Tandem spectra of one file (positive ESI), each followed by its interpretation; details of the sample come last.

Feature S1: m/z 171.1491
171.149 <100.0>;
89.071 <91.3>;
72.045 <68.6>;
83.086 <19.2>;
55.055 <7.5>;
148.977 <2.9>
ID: Ion C9H19N2O+, likely [M+H]+ of C9H18N2O; structure open. (p = 0.91). tR 3.2 min.
Fragment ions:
  55.055 = C4H7+
  72.045 = C3H6NO+ (C6H13N lost)
  83.086 = C6H11+ (C3H8N2O lost)
  89.071 = C3H9N2O+ (C6H10 lost)
  171.149 = precursor
Candidates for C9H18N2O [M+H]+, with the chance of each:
  28% 3-Cyclohexyl-1,1-dimethylurea, CN(C)C(=O)NC1CCCCC1
  72% not listed

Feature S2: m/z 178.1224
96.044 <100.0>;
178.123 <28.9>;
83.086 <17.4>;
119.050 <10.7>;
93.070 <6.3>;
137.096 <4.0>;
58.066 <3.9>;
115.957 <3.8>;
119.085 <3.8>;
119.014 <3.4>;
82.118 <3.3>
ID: Ion C11H16NO+, likely [M+H]+ of C11H15NO; structure open. (p = 0.74). tR 3.6 min.
Fragment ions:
  83.086 = C6H11+ (C5H5NO lost)
  93.070 = C7H9+ (C4H7NO lost)
  96.044 = C5H6NO+ (C6H10 lost)
  119.050 = C8H7O+ (C3H9N lost)
  178.123 = precursor

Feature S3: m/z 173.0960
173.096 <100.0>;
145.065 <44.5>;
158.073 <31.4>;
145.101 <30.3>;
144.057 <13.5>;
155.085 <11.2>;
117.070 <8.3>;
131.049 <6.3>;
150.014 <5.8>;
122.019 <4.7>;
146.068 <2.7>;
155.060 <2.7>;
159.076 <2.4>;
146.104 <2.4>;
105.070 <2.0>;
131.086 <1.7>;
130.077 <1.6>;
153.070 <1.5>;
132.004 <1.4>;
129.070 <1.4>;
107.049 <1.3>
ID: Composition C12H13O+; not identified further. (p = 1.00). tR 4.7 min.
Fragment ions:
  105.070 = C8H9+ (C4H4O lost)
  117.070 = C9H9+ (C3H4O lost)
  131.049 = C9H7O+ (C3H6 lost)
  144.057 = C10H8O+•
  145.065 = C10H9O+ (C2H4 lost)
  145.101 = C11H13+ (CO lost)
  155.085 = C12H11+ (H2O lost)
  158.073 = C11H10O+•
  173.096 = precursor

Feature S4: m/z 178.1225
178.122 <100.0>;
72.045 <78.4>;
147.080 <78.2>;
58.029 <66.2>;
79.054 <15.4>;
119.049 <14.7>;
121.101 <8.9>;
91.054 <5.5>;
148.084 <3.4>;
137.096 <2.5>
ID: Ion C11H16NO+, likely [M+H]+ of C11H15NO; structure open. (p = 0.96). tR 4.2 min.
Fragment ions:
  58.029 = C2H4NO+
  72.045 = C3H6NO+
  79.054 = C6H7+ (C5H9NO lost)
  91.054 = C7H7+ (C4H9NO lost)
  119.049 = C8H7O+ (C3H9N lost)
  121.101 = C9H13+ (C2H3NO lost)
  147.080 = C10H11O+ (CH5N lost)
  178.122 = precursor
Candidates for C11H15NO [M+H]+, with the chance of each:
  9% N-methyl-4-propylbenzamide, CCCc1ccc(C(=O)NC)cc1
  4% N-methyl-4-propan-2-ylbenzamide, CNC(=O)c1ccc(C(C)C)cc1
  87% not listed

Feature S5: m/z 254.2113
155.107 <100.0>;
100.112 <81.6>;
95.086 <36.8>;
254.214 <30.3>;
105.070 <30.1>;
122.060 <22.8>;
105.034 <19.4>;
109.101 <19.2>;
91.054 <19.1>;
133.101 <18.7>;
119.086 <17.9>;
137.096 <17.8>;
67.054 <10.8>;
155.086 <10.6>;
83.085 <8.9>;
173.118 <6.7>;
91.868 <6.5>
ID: Composition C15H28NO2+; not identified further. (p = 0.99). tR 5.2 min.
Fragment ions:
  67.054 = C5H7+
  83.085 = C6H11+
  91.054 = C7H7+
  95.086 = C7H11+
  100.112 = C6H14N+
  105.034 = C7H5O+
  105.070 = C8H9+
  109.101 = C8H13+
  119.086 = C9H11+
  122.060 = C7H8NO+
  133.101 = C10H13+
  137.096 = C9H13O+
  155.107 = C9H15O2+ (C6H13N lost)
  254.214 = precursor

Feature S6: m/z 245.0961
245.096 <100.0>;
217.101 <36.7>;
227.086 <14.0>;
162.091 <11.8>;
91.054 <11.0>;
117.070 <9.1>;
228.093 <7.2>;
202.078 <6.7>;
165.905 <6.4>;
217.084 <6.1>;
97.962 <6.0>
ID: Ion C18H13O+, likely [M+H]+ of C18H12O; structure open. Class: Phenanthrenes and derivatives. (p = 0.91). tR 5.2 min.
Fragment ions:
  91.054 = C7H7+
  202.078 = C16H10+•
  217.101 = C17H13+ (CO lost)
  227.086 = C18H11+ (H2O lost)
  228.093 = C18H12+•
  245.096 = precursor

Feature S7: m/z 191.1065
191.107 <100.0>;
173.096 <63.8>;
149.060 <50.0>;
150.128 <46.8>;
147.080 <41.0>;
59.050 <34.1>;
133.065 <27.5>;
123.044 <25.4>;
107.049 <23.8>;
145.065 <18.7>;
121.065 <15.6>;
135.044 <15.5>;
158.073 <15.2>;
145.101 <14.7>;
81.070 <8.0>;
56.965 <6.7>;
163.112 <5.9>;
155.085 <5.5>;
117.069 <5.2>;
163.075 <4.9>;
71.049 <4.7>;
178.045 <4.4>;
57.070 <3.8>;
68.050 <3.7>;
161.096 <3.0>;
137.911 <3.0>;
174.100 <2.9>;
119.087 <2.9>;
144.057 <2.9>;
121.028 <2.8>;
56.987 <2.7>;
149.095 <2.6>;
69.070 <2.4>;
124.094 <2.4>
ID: Composition C12H15O2+; not identified further. (p = 0.99). tR 4.7 min.
Fragment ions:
  57.070 = C4H9+
  59.050 = C3H7O+
  71.049 = C4H7O+
  81.070 = C6H9+
  107.049 = C7H7O+ (C5H8O lost)
  117.069 = C9H9+ (C3H6O2 lost)
  121.028 = C7H5O2+ (C5H10 lost)
  121.065 = C8H9O+ (C4H6O lost)
  123.044 = C7H7O2+ (C5H8 lost)
  133.065 = C9H9O+ (C3H6O lost)
  135.044 = C8H7O2+ (C4H8 lost)
  145.065 = C10H9O+ (C2H6O lost)
  145.101 = C11H13+ (CH2O2 lost)
  147.080 = C10H11O+ (C2H4O lost)
  149.060 = C9H9O2+ (C3H6 lost)
  149.095 = C10H13O+ (C2H2O lost)
  155.085 = C12H11+ (2 H2O lost)
  158.073 = C11H10O+•
  161.096 = C11H13O+ (CH2O lost)
  163.075 = C10H11O2+ (C2H4 lost)
  163.112 = C11H15O+ (CO lost)
  173.096 = C12H13O+ (H2O lost)
  191.107 = precursor
Candidates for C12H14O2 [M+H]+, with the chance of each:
  7% CC12CCC(Cc3ccc(O)cc31)O2
  4% 1a,2,2-trimethyl-7bH-oxireno[2,3-c]chromene, CC1(C)Oc2ccccc2C2OC21C
  3% CC12CCC(Cc3cc(O)ccc31)O2
  86% not listed

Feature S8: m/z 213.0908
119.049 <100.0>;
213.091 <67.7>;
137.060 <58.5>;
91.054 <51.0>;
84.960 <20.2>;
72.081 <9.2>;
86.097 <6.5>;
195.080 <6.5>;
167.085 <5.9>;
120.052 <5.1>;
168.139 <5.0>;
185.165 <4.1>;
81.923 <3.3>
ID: Composition C14H13O2+; not identified further. (p = 1.00). tR 3.0 min.
Fragment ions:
  91.054 = C7H7+
  119.049 = C8H7O+ (C6H6O lost)
  137.060 = C8H9O2+ (C6H4 lost)
  167.085 = C13H11+ (CH2O2 lost)
  195.080 = C14H11O+ (H2O lost)
  213.091 = precursor

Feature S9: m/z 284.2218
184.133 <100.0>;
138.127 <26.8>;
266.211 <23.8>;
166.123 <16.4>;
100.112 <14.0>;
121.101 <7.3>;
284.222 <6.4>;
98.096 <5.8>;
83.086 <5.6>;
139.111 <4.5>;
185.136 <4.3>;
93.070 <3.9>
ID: Ion C16H30NO3+, likely [M+H]+ of C16H29NO3; structure open. Class: Fatty Acyls. (p = 0.97). tR 4.7 min.
Fragment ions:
  83.086 = C6H11+
  98.096 = C6H12N+
  100.112 = C6H14N+
  121.101 = C9H13+
  138.127 = C9H16N+
  139.111 = C9H15O+
  166.123 = C10H16NO+
  184.133 = C10H18NO2+
  266.211 = C16H28NO2+ (H2O lost)
  284.222 = precursor
Candidates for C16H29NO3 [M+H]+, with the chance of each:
  19% O=C(O)CCCCCCCCC(=O)NC1CCCCC1 (in silico)
  81% not listed

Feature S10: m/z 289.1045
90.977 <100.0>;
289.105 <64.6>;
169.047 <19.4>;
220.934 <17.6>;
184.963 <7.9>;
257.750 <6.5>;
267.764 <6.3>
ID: Unassigned. tR 3.2 min.

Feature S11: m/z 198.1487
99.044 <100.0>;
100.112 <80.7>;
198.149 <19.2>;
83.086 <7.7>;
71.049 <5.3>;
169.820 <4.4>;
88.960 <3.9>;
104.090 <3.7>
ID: Ion C11H20NO2+, likely [M+H]+ of C11H19NO2; structure open. (p = 0.97). tR 3.1 min.
Fragment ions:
  71.049 = C4H7O+
  83.086 = C6H11+
  99.044 = C5H7O2+ (C6H13N lost)
  100.112 = C6H14N+ (C5H6O2 lost)
  198.149 = precursor
Candidates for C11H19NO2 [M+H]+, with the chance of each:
  36% N-cyclohexyl-4-oxopentanamide, CC(=O)CCC(=O)NC1CCCCC1
  64% not listed

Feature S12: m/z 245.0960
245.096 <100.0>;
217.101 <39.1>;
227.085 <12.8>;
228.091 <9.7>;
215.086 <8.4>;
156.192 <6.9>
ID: Composition C18H13O+; not identified further. (p = 0.99). tR 4.7 min.
Fragment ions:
  215.086 = C17H11+ (CH2O lost)
  217.101 = C17H13+ (CO lost)
  227.085 = C18H11+ (H2O lost)
  245.096 = precursor

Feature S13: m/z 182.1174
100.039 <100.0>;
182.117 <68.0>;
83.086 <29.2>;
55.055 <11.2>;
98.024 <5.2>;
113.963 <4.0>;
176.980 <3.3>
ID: Ion C10H16NO2+, likely [M+H]+ of C10H15NO2; structure open. (p = 0.91). tR 3.5 min.
Fragment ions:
  55.055 = C4H7+
  83.086 = C6H11+ (C4H5NO2 lost)
  98.024 = C4H4NO2+ (C6H12 lost)
  100.039 = C4H6NO2+ (C6H10 lost)
  182.117 = precursor
Candidates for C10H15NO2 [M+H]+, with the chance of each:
  14% O=CC=CC(=O)NC1CCCCC1 (in silico)
  86% not listed

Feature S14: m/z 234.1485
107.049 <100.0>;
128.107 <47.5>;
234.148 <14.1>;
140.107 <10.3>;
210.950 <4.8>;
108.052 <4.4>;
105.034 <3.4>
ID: Composition C14H20NO2+; not identified further. (p = 0.99). tR 4.6 min.
Fragment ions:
  107.049 = C7H7O+
  128.107 = C7H14NO+
  140.107 = C8H14NO+ (C6H6O lost)
  234.148 = precursor

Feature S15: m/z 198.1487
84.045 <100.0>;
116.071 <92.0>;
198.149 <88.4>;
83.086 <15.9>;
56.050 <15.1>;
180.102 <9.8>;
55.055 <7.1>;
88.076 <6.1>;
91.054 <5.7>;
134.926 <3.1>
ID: Composition C11H20NO2+; not identified further. (p = 1.00). tR 3.7 min.
Fragment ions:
  55.055 = C4H7+
  56.050 = C3H6N+
  83.086 = C6H11+
  84.045 = C4H6NO+
  88.076 = C4H10NO+
  91.054 = C7H7+
  116.071 = C5H10NO2+ (C6H10 lost)
  198.149 = precursor

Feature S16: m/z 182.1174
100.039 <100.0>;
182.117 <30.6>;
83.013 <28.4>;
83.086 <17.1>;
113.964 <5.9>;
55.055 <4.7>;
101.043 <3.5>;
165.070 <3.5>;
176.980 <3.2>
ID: Ion C10H16NO2+, likely [M+H]+ of C10H15NO2; structure open. (p = 0.91). tR 2.8 min.
Fragment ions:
  55.055 = C4H7+
  83.013 = C4H3O2+ (C6H13N lost)
  83.086 = C6H11+ (C4H5NO2 lost)
  100.039 = C4H6NO2+ (C6H10 lost)
  182.117 = precursor
Candidates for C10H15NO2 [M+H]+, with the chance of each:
  14% O=CC=CC(=O)NC1CCCCC1 (in silico)
  86% not listed

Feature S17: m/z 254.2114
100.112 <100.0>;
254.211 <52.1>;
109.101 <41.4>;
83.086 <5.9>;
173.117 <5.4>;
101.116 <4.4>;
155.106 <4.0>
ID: Composition C15H28NO2+; not identified further. (p = 0.99). tR 4.5 min.
Fragment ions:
  83.086 = C6H11+
  100.112 = C6H14N+
  109.101 = C8H13+
  254.211 = precursor

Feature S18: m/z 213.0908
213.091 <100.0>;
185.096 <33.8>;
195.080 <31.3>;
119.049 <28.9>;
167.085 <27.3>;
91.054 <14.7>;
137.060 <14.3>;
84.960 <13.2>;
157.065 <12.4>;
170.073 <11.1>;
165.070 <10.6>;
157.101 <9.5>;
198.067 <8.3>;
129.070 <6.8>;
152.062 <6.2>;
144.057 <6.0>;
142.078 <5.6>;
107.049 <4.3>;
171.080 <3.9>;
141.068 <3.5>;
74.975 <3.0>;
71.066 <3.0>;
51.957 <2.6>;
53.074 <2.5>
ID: Composition C14H13O2+; not identified further. (p = 1.00). tR 3.5 min.
Fragment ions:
  91.054 = C7H7+
  107.049 = C7H7O+
  119.049 = C8H7O+ (C6H6O lost)
  129.070 = C10H9+ (C4H4O2 lost)
  137.060 = C8H9O2+ (C6H4 lost)
  142.078 = C11H10+•
  144.057 = C10H8O+•
  152.062 = C12H8+•
  157.065 = C11H9O+ (C3H4O lost)
  157.101 = C12H13+ (C2O2 lost)
  165.070 = C13H9+ (CH4O2 lost)
  167.085 = C13H11+ (CH2O2 lost)
  170.073 = C12H10O+•
  171.080 = C12H11O+ (C2H2O lost)
  185.096 = C13H13O+ (CO lost)
  195.080 = C14H11O+ (H2O lost)
  198.067 = C13H10O2+•
  213.091 = precursor

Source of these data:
Organism or sample type: Marinobacter
Mass spectrometer: Q Exactive
Preparation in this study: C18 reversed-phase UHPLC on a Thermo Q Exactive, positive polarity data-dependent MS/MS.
Data set: Bacterial inhibitory zone exp 20190118
